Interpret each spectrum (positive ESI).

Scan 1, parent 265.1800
HIGH, above 50% of base peak: 247.169 [C16H23O2+ (H2O lost)]. MID, 10-50%: 219.175 [C15H23O+ (CH2O2 lost)]; 205.123; 201.163; 191.107 [C12H15O2+ (C4H10O lost)]; 163.112 [C11H15O+]; 159.117 [C12H15+]; 145.101 [C11H13+]; 131.086 [C10H11+]. LOW, below 10%: 147.117 [C11H15+].
-> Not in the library, but it fragments like Haageanolide (C=C1C(=O)OC2C=C(C)CCC=C(C)C(O)CC12) offset by +16.0313 = +CH4. (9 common, 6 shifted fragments) So [M+H]+ of C16H24O3. The scaffold is a hypothesis. Retention time: 8.9 min.

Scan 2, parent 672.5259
HIGH, above 50% of base peak: 133.086 [C6H13O3+]; 89.060 [C4H9O2+]. MID, 10-50%: 183.162; 177.112 [C8H17O4+]; 74.097. LOW, below 10%: 87.045 [C4H7O2+].
-> Composition C34H74NO11+; not identified further. Retention time: 10.8 min.

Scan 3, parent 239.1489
HIGH, above 50% of base peak: 89.060 [C4H9O2+]. MID, 10-50%: 133.086 [C6H13O3+]; 133.065; 95.086 [C7H11+]; 69.070 [C5H9+]; 57.071 [C4H9+]. LOW, below 10%: 219.132; 123.117 [C9H15+]; 109.102 [C8H13+]; 81.070 [C6H9+].
-> Composition C10H23O6+; not identified further. May be an in-source fragment. Retention time: 10.4 min.

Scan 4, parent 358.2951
HIGH, above 50% of base peak: 74.097 [C4H12N+]. MID, 10-50%: 57.070 [C4H9+]. LOW, below 10%: 339.201; 119.150.
-> Composition C20H40NO4+; not identified further. Retention time: 8.1 min.

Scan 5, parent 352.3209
HIGH, above 50% of base peak: 109.101 [C8H13+]; 95.086 [C7H11+]; 81.070 [C6H9+]; 67.055 [C5H7+]. MID, 10-50%: 335.294; 123.117 [C9H15+]; 83.086 [C6H11+]; 74.097; 69.071 [C5H9+]; 57.071 [C4H9+].
-> Composition C22H42NO2+; not identified further. Retention time: 10.7 min.

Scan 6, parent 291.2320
HIGH, above 50% of base peak: 89.060. MID, 10-50%: 133.086; 85.102 [C6H13+]; 71.086 [C5H11+]; 57.071 [C4H9+]. LOW, below 10%: 291.232 [precursor]; 151.096; 123.117 [C9H15+]; 83.050 [C5H7O+]; 80.949.
-> Composition C19H31O2+; not identified further. Retention time: 9.9 min.

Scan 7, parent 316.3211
HIGH, above 50% of base peak: 316.321 [precursor]. MID, 10-50%: 106.087; 88.076; 71.086 [C5H11+]; 70.066; 57.071 [C4H9+]. LOW, below 10%: 268.049; 85.102 [C6H13+]; 74.097.
-> Composition C19H42NO2+; not identified further. Retention time: 8.5 min.

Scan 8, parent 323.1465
HIGH, above 50% of base peak: 323.146 [precursor]. MID, 10-50%: 251.126 [C12H20NaO4+ (C3H4O2 lost)]. LOW, below 10%: 303.337; 113.096 [C7H13O+].
-> Composition C15H24NaO6+; not identified further. Retention time: 8.7 min.
Structure candidates for C15H24O6 [M+Na]+, most likely first: 2-[2-(2-prop-2-enoyloxypropoxy)propoxy]propyl prop-2-enoate, C=CC(=O)OCC(C)OCC(C)OCC(C)OC(=O)C=C 0.12; something else 0.88

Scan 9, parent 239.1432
HIGH, above 50% of base peak: 239.143 [precursor]. MID, 10-50%: 95.086 [C7H11+]; 81.070 [C6H9+]. LOW, below 10%: 221.746; 161.061; 109.102 [C8H13+]; 89.060; 69.071 [C5H9+]; 67.055 [C5H7+]; 57.071 [C4H9+].
-> Composition C17H19O+; not identified further. Retention time: 9.6 min.

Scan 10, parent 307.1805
HIGH, above 50% of base peak: 181.065 [C13H9O+]. MID, 10-50%: 307.179 [precursor]; 198.092 [C13H12NO+]. LOW, below 10%: 238.121; 84.868.
-> Composition C20H23N2O+; not identified further. Retention time: 9.2 min.

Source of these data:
Source given for the study: environmental samples
MS platform: Q Exactive HF
Preparation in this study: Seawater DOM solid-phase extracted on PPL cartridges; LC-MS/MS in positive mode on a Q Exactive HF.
Run details: method: LC-MS/MS positive mode, Q Exactive HF; setting: incubation experiment E2; material: seawater dissolved organic matter; extract: PPL solid-phase extraction
Dataset: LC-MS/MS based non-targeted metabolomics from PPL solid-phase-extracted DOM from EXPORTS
Keywords: DOM, LC-MS/MS
Repository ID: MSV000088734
